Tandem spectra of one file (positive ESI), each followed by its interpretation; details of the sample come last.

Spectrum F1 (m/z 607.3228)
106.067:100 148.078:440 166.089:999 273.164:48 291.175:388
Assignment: Unassigned. RT = 5.6 min

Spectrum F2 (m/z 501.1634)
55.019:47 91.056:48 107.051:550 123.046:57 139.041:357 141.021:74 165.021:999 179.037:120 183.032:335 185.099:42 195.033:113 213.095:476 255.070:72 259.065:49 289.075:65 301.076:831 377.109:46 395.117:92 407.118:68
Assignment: No annotation. RT = 5.9 min

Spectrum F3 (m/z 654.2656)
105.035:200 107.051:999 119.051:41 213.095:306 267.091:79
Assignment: Not annotated. RT = 6.0 min

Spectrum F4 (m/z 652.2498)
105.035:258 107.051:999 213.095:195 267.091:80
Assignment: Not annotated. RT = 6.3 min

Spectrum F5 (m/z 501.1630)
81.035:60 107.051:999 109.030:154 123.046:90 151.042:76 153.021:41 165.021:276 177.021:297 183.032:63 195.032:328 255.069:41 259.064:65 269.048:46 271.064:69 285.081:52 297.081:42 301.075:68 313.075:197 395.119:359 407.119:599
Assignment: Not annotated. RT = 6.3 min

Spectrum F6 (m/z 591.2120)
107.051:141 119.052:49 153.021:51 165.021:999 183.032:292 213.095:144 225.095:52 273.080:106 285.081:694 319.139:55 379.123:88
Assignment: Not annotated. RT = 6.4 min

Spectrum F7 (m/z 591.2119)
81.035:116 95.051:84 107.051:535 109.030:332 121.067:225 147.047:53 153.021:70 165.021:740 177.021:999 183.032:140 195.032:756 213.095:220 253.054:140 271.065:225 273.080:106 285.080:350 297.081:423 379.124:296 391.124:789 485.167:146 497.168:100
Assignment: Unassigned. RT = 6.8 min

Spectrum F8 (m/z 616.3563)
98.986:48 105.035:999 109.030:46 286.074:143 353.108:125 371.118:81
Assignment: Not annotated. RT = 7.5 min

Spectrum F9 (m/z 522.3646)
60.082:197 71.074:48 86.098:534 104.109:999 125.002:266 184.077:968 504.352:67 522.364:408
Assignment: Unknown. RT = 7.8 min

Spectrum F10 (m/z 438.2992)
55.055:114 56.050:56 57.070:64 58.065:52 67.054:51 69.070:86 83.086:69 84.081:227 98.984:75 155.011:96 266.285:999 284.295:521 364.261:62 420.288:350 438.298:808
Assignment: Assigned ions: 284.295 C18H38NO+, 266.285 C18H36N+. [M+H]+ of C21H44NO6P. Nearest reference: LPE O-16:1; the fit is partial. Double-bond position and branching are not determined. Belongs to ether lysophosphatidylethanolamine. RT = 7.9 min

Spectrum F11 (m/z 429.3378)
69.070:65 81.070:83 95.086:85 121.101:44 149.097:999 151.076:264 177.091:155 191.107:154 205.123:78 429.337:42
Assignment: Fragments: 191.107 C12H15O2+, 177.091 C11H13O2+, 151.076 C9H11O2+, 149.097 C10H13O+, 95.086 C7H11+, 81.070 C6H9+. The ion is C28H45O3+. Class: Prenol lipids. RT = 7.9 min.
Structure candidates for C28H44O3 [M+H]+, most likely first: 6% CC(C)=CCCC(C)=CCCC(C)=CCCC(C)(O)CCc1c(C)c(O)cc(C)c1O; 5% CC(C)=CCCC(C)=CCCC(C)=CCCC(C)(O)CCc1cc(O)c(C)c(C)c1O; 3% CC(=CCCC1(C)CCc2cc(O)c(C)c(C)c2O1)CCC=C(C)CCCC(C)CO (in silico); 86% something else

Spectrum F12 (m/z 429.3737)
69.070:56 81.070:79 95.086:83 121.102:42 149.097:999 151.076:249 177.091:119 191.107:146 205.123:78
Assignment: Fragments: 191.107 C12H15O2+, 151.076 C9H11O2+, 149.097 C10H13O+. The ion is C29H49O2+. Class: Prenol lipids. RT = 7.9 min

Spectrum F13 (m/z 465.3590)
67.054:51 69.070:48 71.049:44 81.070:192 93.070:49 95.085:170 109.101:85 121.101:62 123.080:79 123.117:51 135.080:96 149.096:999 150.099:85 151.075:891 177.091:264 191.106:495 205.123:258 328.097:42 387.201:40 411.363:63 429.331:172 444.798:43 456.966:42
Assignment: Fragments: 151.075 C9H11O2+, 149.096 C10H13O+. Ion C28H49O5+, likely [M+H]+ of C28H48O5; structure open. Class: Prenol lipids. RT = 7.9 min.
Structure candidates for C28H48O5 [M+H]+, most likely first: 13% Cc1c(O)cc2c(c1C)OC(C)(CCCC(C)CCCC(C)(O)CCC(O)C(C)(C)O)CC2 (in silico); 3% Cc1cc(O)c(C)c(CCC(C)(O)CCCC(C)CCCC(C)CCCC(C)C(=O)O)c1O (in silico); 84% something else

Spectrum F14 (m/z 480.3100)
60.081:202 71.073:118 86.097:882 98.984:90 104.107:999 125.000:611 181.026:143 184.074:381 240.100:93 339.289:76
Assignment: The ion is C23H47NO7P+. Class: Glycerophospholipids. RT = 7.9 min

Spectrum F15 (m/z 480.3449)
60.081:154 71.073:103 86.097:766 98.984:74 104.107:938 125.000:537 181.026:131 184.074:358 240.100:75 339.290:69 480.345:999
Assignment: Fragment formulas: 104.107 C5H14NO+, 86.097 C5H12N+. The ion is C24H51NO6P+. Class: Glycerophospholipids. RT = 7.9 min

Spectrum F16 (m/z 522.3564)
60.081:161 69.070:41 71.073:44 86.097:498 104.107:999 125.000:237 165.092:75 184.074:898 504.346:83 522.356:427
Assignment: Peaks explained: 184.074 C5H15NO4P+, 104.107 C5H14NO+, 86.097 C5H12N+. Level 3: LPC 18:1 | C26H52NO7P | [M+H]+. RT = 7.9 min

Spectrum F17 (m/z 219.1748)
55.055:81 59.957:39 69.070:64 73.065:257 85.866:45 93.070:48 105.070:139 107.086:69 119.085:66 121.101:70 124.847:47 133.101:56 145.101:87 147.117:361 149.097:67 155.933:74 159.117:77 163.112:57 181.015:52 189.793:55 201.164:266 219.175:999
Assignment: Peaks explained: 201.164 C15H21+, 147.117 C11H15+. The ion is C15H23O+. RT = 7.9 min

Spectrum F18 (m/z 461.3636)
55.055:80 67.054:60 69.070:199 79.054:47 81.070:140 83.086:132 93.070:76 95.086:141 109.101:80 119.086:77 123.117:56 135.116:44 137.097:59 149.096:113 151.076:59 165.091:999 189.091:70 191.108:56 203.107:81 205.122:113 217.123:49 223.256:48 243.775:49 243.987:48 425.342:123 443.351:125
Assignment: Fragment formulas: 165.091 C10H13O2+, 95.086 C7H11+, 69.070 C5H9+. The ion is C29H49O4+. Class: Prenol lipids. RT = 8.0 min

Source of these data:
Organism or sample type: Mus musculus
Instrument: Q Exactive
Title: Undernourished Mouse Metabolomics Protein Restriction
